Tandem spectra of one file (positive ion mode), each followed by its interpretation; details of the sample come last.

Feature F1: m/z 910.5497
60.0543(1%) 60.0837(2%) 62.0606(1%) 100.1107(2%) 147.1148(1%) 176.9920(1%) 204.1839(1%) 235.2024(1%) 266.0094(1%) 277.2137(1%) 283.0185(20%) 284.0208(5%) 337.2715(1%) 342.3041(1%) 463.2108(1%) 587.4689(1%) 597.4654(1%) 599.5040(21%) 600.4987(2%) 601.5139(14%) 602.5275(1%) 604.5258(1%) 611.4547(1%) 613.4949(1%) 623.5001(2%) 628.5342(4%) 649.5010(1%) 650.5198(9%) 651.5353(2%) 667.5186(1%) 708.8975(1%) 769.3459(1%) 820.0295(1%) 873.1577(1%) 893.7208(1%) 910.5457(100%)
Not annotated.

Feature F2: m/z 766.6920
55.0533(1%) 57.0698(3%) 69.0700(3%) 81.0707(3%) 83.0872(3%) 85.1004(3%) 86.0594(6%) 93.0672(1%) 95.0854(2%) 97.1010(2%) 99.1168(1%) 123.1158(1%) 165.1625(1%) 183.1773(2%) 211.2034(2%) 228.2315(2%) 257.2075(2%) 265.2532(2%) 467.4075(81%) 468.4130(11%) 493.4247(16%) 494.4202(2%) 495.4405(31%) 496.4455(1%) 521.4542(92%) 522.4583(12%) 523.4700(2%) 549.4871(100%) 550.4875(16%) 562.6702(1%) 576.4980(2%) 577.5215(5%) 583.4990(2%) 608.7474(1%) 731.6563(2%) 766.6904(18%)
Level 3: TG 44:1 | C47H88O6 | [M+NH4]+. Sum composition; the individual chains are not resolved.
Annotated peaks: 766.6904 C47H92NO6+ precursor | 549.4871 C35H65O4+ | 521.4542 C33H61O4+ | 495.4405 C31H59O4+ | 493.4247 C31H57O4+ | 467.4075 C29H55O4+ | 86.0594 C4H8NO+

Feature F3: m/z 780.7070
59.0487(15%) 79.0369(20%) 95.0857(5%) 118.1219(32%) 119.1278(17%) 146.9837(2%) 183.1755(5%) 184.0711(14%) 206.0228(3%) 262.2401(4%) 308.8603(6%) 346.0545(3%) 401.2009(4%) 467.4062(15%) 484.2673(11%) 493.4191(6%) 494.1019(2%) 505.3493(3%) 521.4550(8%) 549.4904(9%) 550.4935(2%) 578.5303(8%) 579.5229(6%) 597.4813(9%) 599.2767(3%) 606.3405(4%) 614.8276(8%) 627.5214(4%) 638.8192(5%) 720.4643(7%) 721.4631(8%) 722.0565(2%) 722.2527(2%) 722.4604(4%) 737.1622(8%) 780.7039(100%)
Formula only (level 4): ion C48H94NO6+; adduct uncertain.
Annotated peaks: 780.7039 C48H94NO6+ precursor | 521.4550 C33H61O4+ | 118.1219 C6H16NO+ | 95.0857 C7H11+ | 59.0487 C3H7O+

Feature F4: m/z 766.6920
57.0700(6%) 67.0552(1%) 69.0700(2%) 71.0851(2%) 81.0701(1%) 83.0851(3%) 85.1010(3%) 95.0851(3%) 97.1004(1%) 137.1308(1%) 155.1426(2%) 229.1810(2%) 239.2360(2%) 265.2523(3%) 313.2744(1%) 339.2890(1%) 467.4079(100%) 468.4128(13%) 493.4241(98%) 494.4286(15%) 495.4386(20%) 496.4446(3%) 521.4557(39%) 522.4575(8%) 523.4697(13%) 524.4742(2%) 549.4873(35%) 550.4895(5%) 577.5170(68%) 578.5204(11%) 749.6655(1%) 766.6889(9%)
Lipid: TG 44:1 (C47H88O6, [M+NH4]+).
Annotated peaks: 766.6889 C47H92NO6+ precursor | 577.5170 C37H69O4+ | 549.4873 C35H65O4+ | 523.4697 C33H63O4+ | 521.4557 C33H61O4+ | 495.4386 C31H59O4+ | 493.4241 C31H57O4+ | 467.4079 C29H55O4+ | 57.0700 C4H9+

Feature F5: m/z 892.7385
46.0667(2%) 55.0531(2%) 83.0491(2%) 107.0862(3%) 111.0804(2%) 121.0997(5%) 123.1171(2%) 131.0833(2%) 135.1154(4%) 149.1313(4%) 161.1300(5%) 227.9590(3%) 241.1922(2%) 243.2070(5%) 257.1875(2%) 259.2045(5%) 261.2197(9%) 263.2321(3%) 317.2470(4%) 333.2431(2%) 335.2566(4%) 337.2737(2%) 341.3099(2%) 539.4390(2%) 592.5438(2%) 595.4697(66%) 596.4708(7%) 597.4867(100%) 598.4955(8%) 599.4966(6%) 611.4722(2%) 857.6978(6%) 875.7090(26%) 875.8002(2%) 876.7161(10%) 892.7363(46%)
triacylglycerol; TG 54:8; C57H94O6; [M+NH4]+.
Annotated peaks: 892.7363 C57H98NO6+ precursor | 875.7090 C57H95O6+ | 857.6978 C57H93O5+ | 597.4867 C39H65O4+ | 595.4697 C39H63O4+ | 335.2566 C21H35O3+ | 259.2045 C18H27O+

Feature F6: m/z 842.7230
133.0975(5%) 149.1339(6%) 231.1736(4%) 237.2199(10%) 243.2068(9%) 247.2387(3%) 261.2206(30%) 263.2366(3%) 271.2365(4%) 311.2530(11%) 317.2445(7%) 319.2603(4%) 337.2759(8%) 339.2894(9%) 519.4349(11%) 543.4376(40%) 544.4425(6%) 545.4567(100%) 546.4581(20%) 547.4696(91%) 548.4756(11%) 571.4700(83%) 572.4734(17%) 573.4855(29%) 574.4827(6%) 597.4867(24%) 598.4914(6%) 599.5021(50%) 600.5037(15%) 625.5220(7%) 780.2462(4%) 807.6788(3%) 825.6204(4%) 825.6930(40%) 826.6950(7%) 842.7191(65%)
triacylglycerol; TG 50:5; C53H92O6; [M+NH4]+. Only the total of carbons and double bonds is known.
Annotated peaks: 842.7191 C53H96NO6+ precursor | 825.6930 C53H93O6+ | 599.5021 C39H67O4+ | 597.4867 C39H65O4+ | 574.4827 C36H64NO4+ | 573.4855 C37H65O4+ | 571.4700 C37H63O4+ | 547.4696 C35H63O4+ | 545.4567 C35H61O4+ | 339.2894 C21H39O3+ | 261.2206 C18H29O+ | 231.1736 C16H23O+

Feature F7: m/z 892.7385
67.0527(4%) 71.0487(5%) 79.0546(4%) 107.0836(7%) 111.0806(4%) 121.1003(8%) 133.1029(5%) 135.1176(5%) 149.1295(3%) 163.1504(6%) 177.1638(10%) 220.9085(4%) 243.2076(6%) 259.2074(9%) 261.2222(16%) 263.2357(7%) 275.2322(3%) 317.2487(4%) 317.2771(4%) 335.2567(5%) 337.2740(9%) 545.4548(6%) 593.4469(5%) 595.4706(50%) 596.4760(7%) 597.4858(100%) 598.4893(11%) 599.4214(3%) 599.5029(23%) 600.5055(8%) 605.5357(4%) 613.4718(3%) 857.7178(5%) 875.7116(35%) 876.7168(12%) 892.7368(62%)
Level 3: TG 54:8 | C57H94O6 | [M+NH4]+.
Annotated peaks: 892.7368 C57H98NO6+ precursor | 875.7116 C57H95O6+ | 599.5029 C39H67O4+ | 597.4858 C39H65O4+ | 595.4706 C39H63O4+ | 545.4548 C35H61O4+ | 337.2740 C21H37O3+ | 335.2567 C21H35O3+ | 263.2357 C18H31O+ | 261.2222 C18H29O+ | 177.1638 C13H21+ | 135.1176 C10H15+ | 121.1003 C9H13+ | 111.0806 C7H11O+ | 79.0546 C6H7+ | 71.0487 C4H7O+

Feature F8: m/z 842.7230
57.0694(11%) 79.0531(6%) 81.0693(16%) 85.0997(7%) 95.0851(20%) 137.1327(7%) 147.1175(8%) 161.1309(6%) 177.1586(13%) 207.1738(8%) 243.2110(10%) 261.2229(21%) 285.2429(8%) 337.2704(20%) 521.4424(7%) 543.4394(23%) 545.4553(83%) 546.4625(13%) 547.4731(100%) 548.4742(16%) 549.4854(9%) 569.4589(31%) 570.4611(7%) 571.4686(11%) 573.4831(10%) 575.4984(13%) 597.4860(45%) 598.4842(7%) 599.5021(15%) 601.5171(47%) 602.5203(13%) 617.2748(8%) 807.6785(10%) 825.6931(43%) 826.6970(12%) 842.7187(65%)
Lipid: TG 50:5 (C53H92O6, [M+NH4]+). Sum composition; the individual chains are not resolved.
Annotated peaks: 842.7187 C53H96NO6+ precursor | 825.6931 C53H93O6+ | 601.5171 C39H69O4+ | 599.5021 C39H67O4+ | 598.4842 C38H64NO4+ | 597.4860 C39H65O4+ | 549.4854 C35H65O4+ | 547.4731 C35H63O4+ | 546.4625 C35H62O4+• | 545.4553 C35H61O4+ | 543.4394 C35H59O4+ | 285.2429 C17H33O3+ | 243.2110 C18H27+ | 207.1738 C14H23O+ | 147.1175 C11H15+ | 137.1327 C10H17+ | 95.0851 C7H11+ | 81.0693 C6H9+ | 57.0694 C4H9+

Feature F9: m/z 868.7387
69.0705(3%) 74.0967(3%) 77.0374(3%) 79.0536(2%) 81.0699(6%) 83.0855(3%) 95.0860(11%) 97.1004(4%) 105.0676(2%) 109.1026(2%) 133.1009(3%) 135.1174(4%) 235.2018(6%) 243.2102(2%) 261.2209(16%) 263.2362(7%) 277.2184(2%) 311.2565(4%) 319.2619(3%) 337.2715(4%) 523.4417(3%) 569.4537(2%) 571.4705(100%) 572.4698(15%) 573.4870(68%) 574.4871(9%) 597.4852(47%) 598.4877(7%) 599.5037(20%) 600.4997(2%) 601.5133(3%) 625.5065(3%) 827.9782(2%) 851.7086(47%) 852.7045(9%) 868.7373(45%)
Level 3: TG 52:6 | C55H94O6 | [M+NH4]+. Only the total of carbons and double bonds is known.
Annotated peaks: 868.7373 C55H98NO6+ precursor | 852.7045 C54H94NO6+ | 851.7086 C55H95O6+ | 599.5037 C39H67O4+ | 597.4852 C39H65O4+ | 573.4870 C37H65O4+ | 571.4705 C37H63O4+ | 311.2565 C19H35O3+ | 263.2362 C18H31O+ | 261.2209 C18H29O+ | 135.1174 C10H15+ | 95.0860 C7H11+ | 81.0699 C6H9+

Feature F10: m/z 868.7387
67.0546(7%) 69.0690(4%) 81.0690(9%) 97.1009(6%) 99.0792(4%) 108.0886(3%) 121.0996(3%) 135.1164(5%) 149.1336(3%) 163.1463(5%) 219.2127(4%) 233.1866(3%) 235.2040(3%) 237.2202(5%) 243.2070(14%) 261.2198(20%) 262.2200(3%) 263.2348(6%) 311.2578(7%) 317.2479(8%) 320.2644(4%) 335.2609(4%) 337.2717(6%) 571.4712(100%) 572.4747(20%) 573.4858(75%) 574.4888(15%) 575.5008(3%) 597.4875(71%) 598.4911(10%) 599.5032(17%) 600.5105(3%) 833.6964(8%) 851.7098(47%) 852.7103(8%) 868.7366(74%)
[M+NH4]+ of TG 52:6, C55H94O6 (rule-based lipid annotation). Only the total of carbons and double bonds is known.
Annotated peaks: 868.7366 C55H98NO6+ precursor | 851.7098 C55H95O6+ | 599.5032 C39H67O4+ | 597.4875 C39H65O4+ | 573.4858 C37H65O4+ | 571.4712 C37H63O4+ | 317.2479 C21H33O2+ | 311.2578 C19H35O3+ | 237.2202 C16H29O+ | 135.1164 C10H15+ | 97.1009 C7H13+ | 81.0690 C6H9+ | 69.0690 C5H9+ | 67.0546 C5H7+

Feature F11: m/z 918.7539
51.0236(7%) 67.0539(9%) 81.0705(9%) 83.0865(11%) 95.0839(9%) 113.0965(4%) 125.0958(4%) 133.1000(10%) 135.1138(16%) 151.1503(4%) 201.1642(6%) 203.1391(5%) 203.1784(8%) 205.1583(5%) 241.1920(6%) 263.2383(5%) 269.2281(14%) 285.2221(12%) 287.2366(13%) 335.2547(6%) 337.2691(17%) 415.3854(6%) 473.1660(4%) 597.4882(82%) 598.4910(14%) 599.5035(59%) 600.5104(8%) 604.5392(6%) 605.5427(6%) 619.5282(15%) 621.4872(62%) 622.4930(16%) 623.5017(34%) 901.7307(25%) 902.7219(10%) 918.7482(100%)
Level 3: TG 56:9 | C59H96O6 | [M+NH4]+. Only the total of carbons and double bonds is known.
Annotated peaks: 918.7482 C59H100NO6+ precursor | 902.7219 C58H96NO6+ | 901.7307 C59H97O6+ | 623.5017 C41H67O4+ | 621.4872 C41H65O4+ | 619.5282 C39H71O5+ | 599.5035 C39H67O4+ | 597.4882 C39H65O4+ | 287.2366 C20H31O+ | 285.2221 C20H29O+ | 205.1583 C14H21O+ | 203.1784 C15H23+ | 201.1642 C15H21+ | 125.0958 C8H13O+ | 113.0965 C7H13O+ | 81.0705 C6H9+ | 67.0539 C5H7+ | 51.0236 C4H3+

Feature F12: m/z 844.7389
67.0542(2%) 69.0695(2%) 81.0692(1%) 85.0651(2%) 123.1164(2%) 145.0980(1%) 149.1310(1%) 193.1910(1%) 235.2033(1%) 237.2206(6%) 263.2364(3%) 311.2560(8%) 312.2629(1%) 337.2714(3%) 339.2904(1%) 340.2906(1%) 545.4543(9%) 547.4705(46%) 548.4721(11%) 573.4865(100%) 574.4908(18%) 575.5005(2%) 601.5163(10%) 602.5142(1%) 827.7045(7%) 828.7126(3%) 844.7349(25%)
[M+NH4]+ of TG 50:4, C53H94O6 (rule-based lipid annotation).
Annotated peaks: 844.7349 C53H98NO6+ precursor | 601.5163 C39H69O4+ | 573.4865 C37H65O4+ | 547.4705 C35H63O4+ | 545.4543 C35H61O4+ | 237.2206 C16H29O+

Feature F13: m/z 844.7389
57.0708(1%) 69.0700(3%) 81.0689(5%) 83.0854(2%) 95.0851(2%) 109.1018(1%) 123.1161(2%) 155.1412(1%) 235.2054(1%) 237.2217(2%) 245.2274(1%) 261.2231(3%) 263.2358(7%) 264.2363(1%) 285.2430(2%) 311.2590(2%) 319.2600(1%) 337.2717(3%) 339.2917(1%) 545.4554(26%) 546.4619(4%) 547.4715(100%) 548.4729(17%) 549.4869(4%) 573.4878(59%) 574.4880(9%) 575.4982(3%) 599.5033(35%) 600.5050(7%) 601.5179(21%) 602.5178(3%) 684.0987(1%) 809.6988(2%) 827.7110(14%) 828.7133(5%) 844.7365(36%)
triacylglycerol; TG 50:4; C53H94O6; [M+NH4]+.
Annotated peaks: 844.7365 C53H98NO6+ precursor | 827.7110 C53H95O6+ | 601.5179 C39H69O4+ | 599.5033 C39H67O4+ | 573.4878 C37H65O4+ | 547.4715 C35H63O4+ | 545.4554 C35H61O4+ | 263.2358 C18H31O+ | 81.0689 C6H9+

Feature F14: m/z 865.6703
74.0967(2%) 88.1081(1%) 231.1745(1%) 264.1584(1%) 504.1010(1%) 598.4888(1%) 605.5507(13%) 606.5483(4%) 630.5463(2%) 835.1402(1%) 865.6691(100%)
Tentative composition C53H94KO6+.
Annotated peaks: 865.6691 C53H94KO6+ precursor | 606.5483 C41H75K+• | 605.5507 C39H73O4+ | 231.1745 C16H23O+

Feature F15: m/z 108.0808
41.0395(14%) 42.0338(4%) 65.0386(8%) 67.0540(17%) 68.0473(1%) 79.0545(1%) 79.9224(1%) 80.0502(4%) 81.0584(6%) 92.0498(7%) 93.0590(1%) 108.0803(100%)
Composition C7H10N+; not identified further. Confidence 1.00.
Annotated peaks: 108.0803 C7H10N+ precursor | 92.0498 C6H6N+ | 80.0502 C5H6N+ | 79.0545 C6H7+ | 67.0540 C5H7+ | 65.0386 C5H5+ | 42.0338 C2H4N+ | 41.0395 C3H5+

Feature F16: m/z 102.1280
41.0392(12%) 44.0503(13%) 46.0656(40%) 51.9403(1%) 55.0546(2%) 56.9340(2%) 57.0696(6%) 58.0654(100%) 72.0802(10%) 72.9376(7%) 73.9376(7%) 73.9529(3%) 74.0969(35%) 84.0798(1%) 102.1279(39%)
Composition C6H16N+; not identified further. Confidence 1.00.
Annotated peaks: 102.1279 C6H16N+ precursor | 74.0969 C4H12N+ | 72.0802 C4H10N+ | 58.0654 C3H8N+ | 57.0696 C4H9+ | 46.0656 C2H8N+ | 44.0503 C2H6N+ | 41.0392 C3H5+

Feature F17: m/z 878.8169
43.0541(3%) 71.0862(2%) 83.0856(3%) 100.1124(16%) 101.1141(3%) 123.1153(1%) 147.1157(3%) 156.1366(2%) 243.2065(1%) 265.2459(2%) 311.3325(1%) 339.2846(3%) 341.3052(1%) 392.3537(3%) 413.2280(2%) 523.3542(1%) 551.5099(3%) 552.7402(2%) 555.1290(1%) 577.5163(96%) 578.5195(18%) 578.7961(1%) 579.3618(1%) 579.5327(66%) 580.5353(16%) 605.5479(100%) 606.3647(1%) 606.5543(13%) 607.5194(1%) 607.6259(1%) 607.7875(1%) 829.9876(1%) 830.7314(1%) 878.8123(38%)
Composition C55H108NO6+; not identified further. Likely class: Glycerolipids. Confidence 1.00.
Annotated peaks: 878.8123 C55H108NO6+ precursor | 605.5479 C39H73O4+ | 579.5327 C37H71O4+ | 577.5163 C37H69O4+

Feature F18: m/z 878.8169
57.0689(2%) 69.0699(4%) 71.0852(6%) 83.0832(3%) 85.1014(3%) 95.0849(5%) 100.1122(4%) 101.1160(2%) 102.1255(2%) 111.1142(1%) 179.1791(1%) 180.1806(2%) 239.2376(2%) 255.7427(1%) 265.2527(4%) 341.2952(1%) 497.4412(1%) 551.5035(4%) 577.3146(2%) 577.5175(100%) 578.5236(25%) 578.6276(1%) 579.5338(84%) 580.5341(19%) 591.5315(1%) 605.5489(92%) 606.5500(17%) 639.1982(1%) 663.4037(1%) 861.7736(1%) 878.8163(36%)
Lipid: TG 52:1 (C55H104O6, [M+NH4]+).
Annotated peaks: 878.8163 C55H108NO6+ precursor | 605.5489 C39H73O4+ | 579.5338 C37H71O4+ | 577.5175 C37H69O4+ | 95.0849 C7H11+ | 71.0852 C5H11+

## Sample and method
Organism: Homo sapiens
Instrument: 6545 Q-TOF LC/MS
Study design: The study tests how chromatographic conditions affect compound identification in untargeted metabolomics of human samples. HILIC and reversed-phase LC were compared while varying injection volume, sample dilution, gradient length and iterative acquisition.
Dose: 15 uL injection
Title: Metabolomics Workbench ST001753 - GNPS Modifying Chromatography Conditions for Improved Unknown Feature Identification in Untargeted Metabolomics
